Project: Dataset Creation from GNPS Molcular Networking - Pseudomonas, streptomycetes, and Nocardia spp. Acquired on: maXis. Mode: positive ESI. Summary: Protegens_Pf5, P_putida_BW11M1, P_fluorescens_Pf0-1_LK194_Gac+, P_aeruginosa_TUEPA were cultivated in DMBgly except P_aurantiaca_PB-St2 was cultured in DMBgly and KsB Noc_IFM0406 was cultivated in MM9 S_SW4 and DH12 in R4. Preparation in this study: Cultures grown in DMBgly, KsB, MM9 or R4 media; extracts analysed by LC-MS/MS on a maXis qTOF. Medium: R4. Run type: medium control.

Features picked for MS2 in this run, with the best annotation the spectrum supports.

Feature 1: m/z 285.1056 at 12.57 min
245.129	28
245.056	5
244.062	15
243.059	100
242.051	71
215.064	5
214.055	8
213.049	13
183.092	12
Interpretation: Best ion formula, uncertain: C16H17N2OS+. Confidence 0.66.
Fragment ions: 243.059 = C13H11N2OS+ loss of C3H6 | 242.051 = C13H10N2OS+• | 215.064 = C12H11N2S+ loss of C4H6O | 213.049 = C12H9N2S+ loss of C4H8O | 183.092 = C12H11N2+

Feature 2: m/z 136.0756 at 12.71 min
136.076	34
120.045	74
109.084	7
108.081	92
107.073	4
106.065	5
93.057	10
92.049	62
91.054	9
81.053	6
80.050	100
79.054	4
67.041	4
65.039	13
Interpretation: The ion is C8H10NO+. Confidence 1.00.
Fragment ions: 136.076 = C8H10NO+ (precursor) | 120.045 = C7H6NO+ loss of CH4 | 108.081 = C7H10N+ loss of CO | 106.065 = C7H8N+ loss of CH2O | 92.049 = C6H6N+ loss of C2H4O | 91.054 = C7H7+ loss of CH3NO | 80.050 = C5H6N+ loss of C3H4O | 79.054 = C6H7+ loss of C2H3NO | 65.039 = C5H5+ loss of C3H5NO

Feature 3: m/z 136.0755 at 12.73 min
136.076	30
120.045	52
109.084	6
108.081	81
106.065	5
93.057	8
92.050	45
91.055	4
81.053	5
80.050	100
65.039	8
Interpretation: The ion is C8H10NO+. Confidence 1.00.
Fragment ions: 136.076 = C8H10NO+ (precursor) | 120.045 = C7H6NO+ loss of CH4 | 108.081 = C7H10N+ loss of CO | 106.065 = C7H8N+ loss of CH2O | 92.050 = C6H6N+ loss of C2H4O | 91.055 = C7H7+ loss of CH3NO | 80.050 = C5H6N+ loss of C3H4O | 65.039 = C5H5+ loss of C3H5NO

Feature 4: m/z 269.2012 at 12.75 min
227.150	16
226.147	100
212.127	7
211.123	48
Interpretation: Likely formula C18H24N2 ([M+H]+, ion C18H25N2+). Confidence 0.99.
Fragment ions: 226.147 = C15H18N2+• | 211.123 = C14H15N2+ loss of C4H10
Chance of each structure for C18H24N2 [M+H]+: 4-N-phenyl-1-N,4-N-di(propan-2-yl)benzene-1,4-diamine, CC(C)Nc1ccc(N(c2ccccc2)C(C)C)cc1: 0.16 | N-propan-2-yl-4-[4-(propan-2-ylamino)phenyl]aniline, CC(C)Nc1ccc(-c2ccc(NC(C)C)cc2)cc1: 0.03 | none of these: 0.81

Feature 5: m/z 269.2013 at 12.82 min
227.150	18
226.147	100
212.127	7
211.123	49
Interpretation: Likely formula C18H24N2 ([M+H]+, ion C18H25N2+). Confidence 0.99.
Fragment ions: 226.147 = C15H18N2+• | 211.123 = C14H15N2+ loss of C4H10
Chance of each structure for C18H24N2 [M+H]+: 4-N-phenyl-1-N,4-N-di(propan-2-yl)benzene-1,4-diamine, CC(C)Nc1ccc(N(c2ccccc2)C(C)C)cc1: 0.16 | N-propan-2-yl-4-[4-(propan-2-ylamino)phenyl]aniline, CC(C)Nc1ccc(-c2ccc(NC(C)C)cc2)cc1: 0.03 | none of these: 0.81

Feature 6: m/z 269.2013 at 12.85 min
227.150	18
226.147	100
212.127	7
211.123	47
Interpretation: Likely formula C18H24N2 ([M+H]+, ion C18H25N2+). Confidence 0.99.
Fragment ions: 226.147 = C15H18N2+• | 211.123 = C14H15N2+ loss of C4H10
Chance of each structure for C18H24N2 [M+H]+: 4-N-phenyl-1-N,4-N-di(propan-2-yl)benzene-1,4-diamine, CC(C)Nc1ccc(N(c2ccccc2)C(C)C)cc1: 0.16 | N-propan-2-yl-4-[4-(propan-2-ylamino)phenyl]aniline, CC(C)Nc1ccc(-c2ccc(NC(C)C)cc2)cc1: 0.03 | none of these: 0.81

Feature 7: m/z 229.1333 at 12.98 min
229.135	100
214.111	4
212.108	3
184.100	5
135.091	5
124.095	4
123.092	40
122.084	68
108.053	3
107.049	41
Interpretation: Likely formula C14H16N2O ([M+H]+, ion C14H17N2O+). Confidence 0.96.
Fragment ions: 229.135 = C14H17N2O+ (precursor) | 212.108 = C14H14NO+ loss of NH3 | 135.091 = C8H11N2+ loss of C6H6O | 123.092 = C7H11N2+ | 122.084 = C7H10N2+• | 107.049 = C7H7O+

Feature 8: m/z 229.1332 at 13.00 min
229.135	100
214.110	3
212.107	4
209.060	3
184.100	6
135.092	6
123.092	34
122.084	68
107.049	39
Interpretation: Likely formula C14H16N2O ([M+H]+, ion C14H17N2O+). Confidence 0.95.
Fragment ions: 229.135 = C14H17N2O+ (precursor) | 212.107 = C14H14NO+ loss of NH3 | 135.092 = C8H11N2+ loss of C6H6O | 123.092 = C7H11N2+ | 122.084 = C7H10N2+• | 107.049 = C7H7O+

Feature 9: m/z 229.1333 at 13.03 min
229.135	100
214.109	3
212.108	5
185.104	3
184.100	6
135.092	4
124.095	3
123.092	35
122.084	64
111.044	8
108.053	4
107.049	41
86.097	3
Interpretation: Likely formula C14H16N2O ([M+H]+, ion C14H17N2O+). Confidence 0.95.
Fragment ions: 229.135 = C14H17N2O+ (precursor) | 212.108 = C14H14NO+ loss of NH3 | 135.092 = C8H11N2+ loss of C6H6O | 123.092 = C7H11N2+ | 122.084 = C7H10N2+• | 107.049 = C7H7O+ | 86.097 = C5H12N+

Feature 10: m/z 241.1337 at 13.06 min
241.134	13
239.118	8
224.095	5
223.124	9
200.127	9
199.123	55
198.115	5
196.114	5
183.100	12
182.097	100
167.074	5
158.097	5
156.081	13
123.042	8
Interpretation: Likely formula C15H16N2O ([M+H]+, ion C15H17N2O+). Confidence 0.96.
Fragment ions: 241.134 = C15H17N2O+ (precursor) | 223.124 = C15H15N2+ loss of H2O | 199.123 = C13H15N2+ loss of C2H2O | 196.114 = C14H14N+ loss of CH3NO | 182.097 = C13H12N+ loss of C2H5NO | 158.097 = C11H12N+ loss of C4H5NO | 156.081 = C11H10N+ loss of C4H7NO

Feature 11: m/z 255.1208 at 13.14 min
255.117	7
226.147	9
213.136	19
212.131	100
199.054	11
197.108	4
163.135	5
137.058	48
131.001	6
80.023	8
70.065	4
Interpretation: Not annotated.

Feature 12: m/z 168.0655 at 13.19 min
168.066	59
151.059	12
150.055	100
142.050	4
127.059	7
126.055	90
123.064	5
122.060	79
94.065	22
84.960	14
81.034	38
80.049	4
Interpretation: Likely formula C8H9NO3 ([M+H]+, ion C8H10NO3+). Confidence 0.97.
Fragment ions: 168.066 = C8H10NO3+ (precursor) | 150.055 = C8H8NO2+ loss of H2O | 142.050 = C6H8NO3+ loss of C2H2 | 126.055 = C6H8NO2+ loss of C2H2O | 122.060 = C7H8NO+ loss of CH2O2 | 94.065 = C6H8N+ loss of C2H2O3 | 81.034 = C5H5O+ loss of C3H5NO2 | 80.049 = C5H6N+ loss of C3H4O3
Chance of each structure for C8H9NO3 [M+H]+: 2-acetyl-3-hydroxy-1-methylpyridin-4-one, CC(=O)c1c(O)c(=O)ccn1C: 0.06 | Pyridoxal, Cc1ncc(CO)c(C=O)c1O: 0.05 | none of these: 0.89

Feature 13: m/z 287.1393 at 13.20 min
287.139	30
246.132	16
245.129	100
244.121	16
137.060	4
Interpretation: Likely formula C16H18N2O3 ([M+H]+, ion C16H19N2O3+). Confidence 0.88.
Fragment ions: 287.139 = C16H19N2O3+ (precursor) | 245.129 = C14H17N2O2+ loss of C2H2O | 244.121 = C14H16N2O2+• | 137.060 = C8H9O2+

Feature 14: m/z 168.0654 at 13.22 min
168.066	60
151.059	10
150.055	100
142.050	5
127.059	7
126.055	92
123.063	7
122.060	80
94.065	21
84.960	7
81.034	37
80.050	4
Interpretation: Likely formula C8H9NO3 ([M+H]+, ion C8H10NO3+). Confidence 0.98.
Fragment ions: 168.066 = C8H10NO3+ (precursor) | 150.055 = C8H8NO2+ loss of H2O | 142.050 = C6H8NO3+ loss of C2H2 | 126.055 = C6H8NO2+ loss of C2H2O | 122.060 = C7H8NO+ loss of CH2O2 | 94.065 = C6H8N+ loss of C2H2O3 | 81.034 = C5H5O+ loss of C3H5NO2 | 80.050 = C5H6N+ loss of C3H4O3
Chance of each structure for C8H9NO3 [M+H]+: 2-acetyl-3-hydroxy-1-methylpyridin-4-one, CC(=O)c1c(O)c(=O)ccn1C: 0.06 | Pyridoxal, Cc1ncc(CO)c(C=O)c1O: 0.05 | none of these: 0.89

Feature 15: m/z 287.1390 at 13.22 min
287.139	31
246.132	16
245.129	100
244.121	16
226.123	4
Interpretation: Likely formula C16H18N2O3 ([M+H]+, ion C16H19N2O3+). Confidence 0.88.
Fragment ions: 287.139 = C16H19N2O3+ (precursor) | 245.129 = C14H17N2O2+ loss of C2H2O | 244.121 = C14H16N2O2+• | 226.123 = C15H16NO+ loss of CH3NO2

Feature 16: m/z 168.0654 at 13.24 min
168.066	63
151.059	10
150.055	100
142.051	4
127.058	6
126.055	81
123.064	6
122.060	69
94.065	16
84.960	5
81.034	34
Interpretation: Likely formula C8H9NO3 ([M+H]+, ion C8H10NO3+). Confidence 0.98.
Fragment ions: 168.066 = C8H10NO3+ (precursor) | 150.055 = C8H8NO2+ loss of H2O | 142.051 = C6H8NO3+ loss of C2H2 | 126.055 = C6H8NO2+ loss of C2H2O | 122.060 = C7H8NO+ loss of CH2O2 | 94.065 = C6H8N+ loss of C2H2O3 | 81.034 = C5H5O+ loss of C3H5NO2
Chance of each structure for C8H9NO3 [M+H]+: 2-acetyl-3-hydroxy-1-methylpyridin-4-one, CC(=O)c1c(O)c(=O)ccn1C: 0.06 | Pyridoxal, Cc1ncc(CO)c(C=O)c1O: 0.05 | none of these: 0.89

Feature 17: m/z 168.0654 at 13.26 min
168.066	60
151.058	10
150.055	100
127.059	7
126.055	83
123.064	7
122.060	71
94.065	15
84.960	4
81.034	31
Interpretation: Likely formula C8H9NO3 ([M+H]+, ion C8H10NO3+). Confidence 0.94.
Fragment ions: 168.066 = C8H10NO3+ (precursor) | 150.055 = C8H8NO2+ loss of H2O | 126.055 = C6H8NO2+ loss of C2H2O | 122.060 = C7H8NO+ loss of CH2O2 | 94.065 = C6H8N+ loss of C2H2O3 | 81.034 = C5H5O+ loss of C3H5NO2

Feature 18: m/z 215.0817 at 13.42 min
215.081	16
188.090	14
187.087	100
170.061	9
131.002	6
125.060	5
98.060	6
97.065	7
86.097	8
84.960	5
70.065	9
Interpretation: Likely formula C12H10N2O2 ([M+H]+, ion C12H11N2O2+). Confidence 0.87.
Fragment ions: 215.081 = C12H11N2O2+ (precursor) | 187.087 = C11H11N2O+ loss of CO | 170.061 = C11H8NO+ loss of CH3NO

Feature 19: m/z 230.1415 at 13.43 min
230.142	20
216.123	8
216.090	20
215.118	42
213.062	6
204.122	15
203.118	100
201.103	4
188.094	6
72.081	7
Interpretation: Unassigned.

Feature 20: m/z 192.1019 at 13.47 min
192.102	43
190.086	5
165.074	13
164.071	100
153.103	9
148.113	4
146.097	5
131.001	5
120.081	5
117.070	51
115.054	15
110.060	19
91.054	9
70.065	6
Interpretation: The ion is C11H14NO2+. Confidence 1.00.
Fragment ions: 192.102 = C11H14NO2+ (precursor) | 164.071 = C9H10NO2+ loss of C2H4 | 148.113 = C10H14N+ loss of CO2 | 146.097 = C10H12N+ loss of CH2O2 | 120.081 = C8H10N+ loss of C3H4O2 | 117.070 = C9H9+ loss of C2H5NO2 | 115.054 = C9H7+ loss of C2H7NO2 | 110.060 = C6H8NO+ loss of C5H6O | 91.054 = C7H7+ | 70.065 = C4H8N+

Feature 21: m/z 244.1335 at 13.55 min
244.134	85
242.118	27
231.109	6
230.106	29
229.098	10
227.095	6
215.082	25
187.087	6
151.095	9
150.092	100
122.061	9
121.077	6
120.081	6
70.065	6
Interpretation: The ion is C15H18NO2+. Confidence 0.95.
Fragment ions: 244.134 = C15H18NO2+ (precursor) | 150.092 = C9H12NO+ loss of C6H6O | 122.061 = C7H8NO+ | 120.081 = C8H10N+ | 70.065 = C4H8N+

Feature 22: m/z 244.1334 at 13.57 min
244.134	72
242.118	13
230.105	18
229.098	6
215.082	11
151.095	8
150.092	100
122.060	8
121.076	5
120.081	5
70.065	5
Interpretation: The ion is C15H18NO2+. Confidence 0.95.
Fragment ions: 244.134 = C15H18NO2+ (precursor) | 150.092 = C9H12NO+ loss of C6H6O | 122.060 = C7H8NO+ | 120.081 = C8H10N+ | 70.065 = C4H8N+

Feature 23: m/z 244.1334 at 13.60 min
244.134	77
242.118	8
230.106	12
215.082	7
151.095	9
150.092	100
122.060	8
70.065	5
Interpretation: The ion is C15H18NO2+. Confidence 0.95.
Fragment ions: 244.134 = C15H18NO2+ (precursor) | 150.092 = C9H12NO+ loss of C6H6O | 122.060 = C7H8NO+ | 70.065 = C4H8N+

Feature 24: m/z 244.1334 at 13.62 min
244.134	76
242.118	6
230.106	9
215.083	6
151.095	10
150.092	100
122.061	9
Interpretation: The ion is C15H18NO2+. Confidence 0.95.
Fragment ions: 244.134 = C15H18NO2+ (precursor) | 150.092 = C9H12NO+ loss of C6H6O | 122.061 = C7H8NO+

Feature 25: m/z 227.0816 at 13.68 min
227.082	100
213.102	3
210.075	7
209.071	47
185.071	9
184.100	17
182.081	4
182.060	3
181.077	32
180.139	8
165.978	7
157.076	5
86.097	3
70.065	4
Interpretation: Likely formula C13H10N2O2 ([M+H]+, ion C13H11N2O2+). Confidence 0.97.
Fragment ions: 227.082 = C13H11N2O2+ (precursor) | 209.071 = C13H9N2O+ loss of H2O | 185.071 = C11H9N2O+ loss of C2H2O | 182.060 = C12H8NO+ loss of CH3NO | 181.077 = C12H9N2+ loss of CH2O2 | 157.076 = C10H9N2+ loss of C3H2O2
Chance of each structure for C13H10N2O2 [M+H]+: Sphecoline G, CC(=O)c1nc(O)cc2c1[nH]c1ccccc12: 0.13 | none of these: 0.87

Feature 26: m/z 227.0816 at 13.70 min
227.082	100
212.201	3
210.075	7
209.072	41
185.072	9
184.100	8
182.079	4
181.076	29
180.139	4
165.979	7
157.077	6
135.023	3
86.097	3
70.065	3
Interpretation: Likely formula C13H10N2O2 ([M+H]+, ion C13H11N2O2+). Confidence 0.97.
Fragment ions: 227.082 = C13H11N2O2+ (precursor) | 209.072 = C13H9N2O+ loss of H2O | 185.072 = C11H9N2O+ loss of C2H2O | 181.076 = C12H9N2+ loss of CH2O2 | 157.077 = C10H9N2+ loss of C3H2O2
Chance of each structure for C13H10N2O2 [M+H]+: Sphecoline G, CC(=O)c1nc(O)cc2c1[nH]c1ccccc12: 0.13 | none of these: 0.87

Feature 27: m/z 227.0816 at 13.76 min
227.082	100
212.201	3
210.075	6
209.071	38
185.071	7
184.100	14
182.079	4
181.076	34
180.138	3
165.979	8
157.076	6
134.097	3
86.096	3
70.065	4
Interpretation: Likely formula C13H10N2O2 ([M+H]+, ion C13H11N2O2+). Confidence 0.98.
Fragment ions: 227.082 = C13H11N2O2+ (precursor) | 209.071 = C13H9N2O+ loss of H2O | 185.071 = C11H9N2O+ loss of C2H2O | 181.076 = C12H9N2+ loss of CH2O2 | 157.076 = C10H9N2+ loss of C3H2O2
Chance of each structure for C13H10N2O2 [M+H]+: Sphecoline G, CC(=O)c1nc(O)cc2c1[nH]c1ccccc12: 0.13 | none of these: 0.87

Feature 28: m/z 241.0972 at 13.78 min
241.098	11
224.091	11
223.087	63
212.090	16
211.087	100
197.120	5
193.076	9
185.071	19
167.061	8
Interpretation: Likely formula C14H12N2O2 ([M+H]+, ion C14H13N2O2+). Confidence 0.97.
Fragment ions: 241.098 = C14H13N2O2+ (precursor) | 223.087 = C14H11N2O+ loss of H2O | 211.087 = C13H11N2O+ loss of CH2O | 193.076 = C13H9N2+ loss of CH4O2 | 185.071 = C11H9N2O+ loss of C3H4O | 167.061 = C11H7N2+ loss of C3H6O2
Chance of each structure for C14H12N2O2 [M+H]+: 3-hydroxy-1-(9H-pyrido[3,4-b]indol-1-yl)propan-1-one, O=C(CCO)c1nccc2c1[nH]c1ccccc12 (in silico): 0.19 | none of these: 0.81

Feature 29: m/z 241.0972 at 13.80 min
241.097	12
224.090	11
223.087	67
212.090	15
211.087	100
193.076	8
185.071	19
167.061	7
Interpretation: Likely formula C14H12N2O2 ([M+H]+, ion C14H13N2O2+). Confidence 0.97.
Fragment ions: 241.097 = C14H13N2O2+ (precursor) | 223.087 = C14H11N2O+ loss of H2O | 211.087 = C13H11N2O+ loss of CH2O | 193.076 = C13H9N2+ loss of CH4O2 | 185.071 = C11H9N2O+ loss of C3H4O | 167.061 = C11H7N2+ loss of C3H6O2
Chance of each structure for C14H12N2O2 [M+H]+: 3-hydroxy-1-(9H-pyrido[3,4-b]indol-1-yl)propan-1-one, O=C(CCO)c1nccc2c1[nH]c1ccccc12 (in silico): 0.19 | none of these: 0.81

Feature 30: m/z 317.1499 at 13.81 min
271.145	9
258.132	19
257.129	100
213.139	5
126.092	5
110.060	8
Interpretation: Likely formula C17H20N2O4 ([M+H]+, ion C17H21N2O4+). Confidence 0.71.
Fragment ions: 271.145 = C16H19N2O2+ loss of CH2O2 | 257.129 = C15H17N2O2+ loss of C2H4O2 | 213.139 = C14H17N2+ | 126.092 = C7H12NO+ | 110.060 = C6H8NO+
